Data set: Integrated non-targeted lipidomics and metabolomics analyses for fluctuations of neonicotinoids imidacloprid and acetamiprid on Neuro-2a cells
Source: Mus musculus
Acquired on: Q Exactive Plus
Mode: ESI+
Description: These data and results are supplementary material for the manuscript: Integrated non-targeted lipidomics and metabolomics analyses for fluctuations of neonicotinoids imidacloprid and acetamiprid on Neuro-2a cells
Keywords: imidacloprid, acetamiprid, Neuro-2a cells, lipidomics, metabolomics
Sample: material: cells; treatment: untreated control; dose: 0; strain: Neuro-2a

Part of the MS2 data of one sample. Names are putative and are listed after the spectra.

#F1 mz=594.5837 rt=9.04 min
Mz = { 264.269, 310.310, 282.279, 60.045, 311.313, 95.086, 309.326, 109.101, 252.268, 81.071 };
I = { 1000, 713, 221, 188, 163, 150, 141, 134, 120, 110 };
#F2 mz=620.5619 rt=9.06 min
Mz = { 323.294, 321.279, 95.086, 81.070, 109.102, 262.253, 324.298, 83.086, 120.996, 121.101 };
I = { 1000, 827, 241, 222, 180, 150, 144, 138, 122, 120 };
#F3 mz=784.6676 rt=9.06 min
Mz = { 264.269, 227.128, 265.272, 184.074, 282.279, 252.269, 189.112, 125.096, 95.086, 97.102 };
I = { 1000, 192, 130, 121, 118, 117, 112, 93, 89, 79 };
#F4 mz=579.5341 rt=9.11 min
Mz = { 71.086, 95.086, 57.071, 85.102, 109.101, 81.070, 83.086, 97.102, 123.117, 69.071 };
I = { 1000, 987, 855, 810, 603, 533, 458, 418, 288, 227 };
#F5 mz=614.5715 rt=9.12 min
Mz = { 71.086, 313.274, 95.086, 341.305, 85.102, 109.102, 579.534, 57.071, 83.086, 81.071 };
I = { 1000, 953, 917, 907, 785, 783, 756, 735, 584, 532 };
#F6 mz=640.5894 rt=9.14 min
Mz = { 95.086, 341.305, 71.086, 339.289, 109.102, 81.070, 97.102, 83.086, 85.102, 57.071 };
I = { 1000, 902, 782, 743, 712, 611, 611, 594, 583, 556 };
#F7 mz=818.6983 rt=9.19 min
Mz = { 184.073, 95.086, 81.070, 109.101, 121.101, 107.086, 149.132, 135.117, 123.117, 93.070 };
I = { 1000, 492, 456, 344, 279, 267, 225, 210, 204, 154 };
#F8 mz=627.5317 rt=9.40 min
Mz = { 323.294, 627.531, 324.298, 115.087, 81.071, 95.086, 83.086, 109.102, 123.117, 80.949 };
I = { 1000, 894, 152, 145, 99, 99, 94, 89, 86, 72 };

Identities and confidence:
F1 (594.5837): Cer 18:1;O2/20:0, C38H75NO3, [M+H]+; ceramide by its class-specific fragments.
Peak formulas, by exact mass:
m/z 60.045 C2H6NO+
m/z 81.071 C6H9+
m/z 95.086 C7H11+
m/z 109.101 C8H13+
m/z 264.269 C18H34N+
m/z 282.279 C18H36NO+
F2 (620.5619): Ion C39H74NO4+, likely [M+NH4]+ of C39H70O4; structure open.
Ranked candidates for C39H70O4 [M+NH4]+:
0.14 CCCCCC=CCC=CCCCCCCCC(=O)OCCCOC(=O)CCCCCCCC=CCCCCCCCC
0.11 CCCCCC=CCC=CCCCCCCCC(=O)OC(C)COC(=O)CCCCCCCC=CCCCCCCCC (in silico)
0.75 other
Peak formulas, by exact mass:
m/z 81.070 C6H9+
m/z 83.086 C6H11+
m/z 95.086 C7H11+
m/z 109.102 C8H13+
m/z 121.101 C9H13+
m/z 262.253 C18H32N+
m/z 321.279 C21H37O2+
m/z 323.294 C21H39O2+
F3 (784.6676): Fragments are those of a hexosylceramide. Mass fits HexCer 18:1;O2/22:0, C46H89NO8, as [M+H]+.
Peak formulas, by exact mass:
m/z 95.086 C7H11+
m/z 97.102 C7H13+
m/z 125.096 C8H13O+
m/z 189.112 C9H17O4+
m/z 227.128 C12H19O4+
m/z 252.269 C17H34N+
m/z 264.269 C18H34N+
m/z 282.279 C18H36NO+
F4 (579.5341): Composition C37H71O4+; not identified further.
Peak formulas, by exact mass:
m/z 57.071 C4H9+
m/z 69.071 C5H9+
m/z 71.086 C5H11+
m/z 81.070 C6H9+
m/z 83.086 C6H11+
m/z 85.102 C6H13+
m/z 95.086 C7H11+
m/z 97.102 C7H13+
m/z 109.101 C8H13+
F5 (614.5715): [M+NH4]+ of DG 16:0_18:0, C37H72O5 (rule-based lipid annotation).
Peak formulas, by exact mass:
m/z 57.071 C4H9+
m/z 71.086 C5H11+
m/z 81.071 C6H9+
m/z 83.086 C6H11+
m/z 85.102 C6H13+
m/z 95.086 C7H11+
m/z 109.102 C8H13+
m/z 313.274 C19H37O3+
F6 (640.5894): Composition C39H78NO5+; not identified further. Class: Glycerolipids. (p = 1.00).
Peak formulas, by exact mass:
m/z 57.071 C4H9+
m/z 71.086 C5H11+
m/z 81.070 C6H9+
m/z 83.086 C6H11+
m/z 85.102 C6H13+
m/z 95.086 C7H11+
m/z 97.102 C7H13+
m/z 109.102 C8H13+
m/z 339.289 C21H39O3+
F7 (818.6983): Lipid: PC O-39:0 (C47H96NO7P, [M+H]+).
Peak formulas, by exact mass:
m/z 81.070 C6H9+
m/z 93.070 C7H9+
m/z 95.086 C7H11+
m/z 107.086 C8H11+
m/z 109.101 C8H13+
m/z 121.101 C9H13+
m/z 135.117 C10H15+
m/z 149.132 C11H17+
m/z 184.073 C5H15NO4P+
F8 (627.5317): Ion C39H72NaO4+, likely [M+Na]+ of C39H72O4; structure open. Class: Fatty Acyls. (p = 0.88).
Ranked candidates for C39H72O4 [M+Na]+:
0.30 2-[(Z)-octadec-9-enoyl]oxypropyl (Z)-octadec-9-enoate, CCCCCCCCC=CCCCCCCCC(=O)OCC(C)OC(=O)CCCCCCCC=CCCCCCCCC
0.19 3-[(Z)-octadec-9-enoyl]oxypropyl (Z)-octadec-9-enoate, CCCCCCCCC=CCCCCCCCC(=O)OCCCOC(=O)CCCCCCCC=CCCCCCCCC
0.51 other
Peak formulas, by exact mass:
m/z 81.071 C6H9+
m/z 83.086 C6H11+
m/z 95.086 C7H11+
m/z 109.102 C8H13+
m/z 627.531 C39H72NaO4+ (precursor)
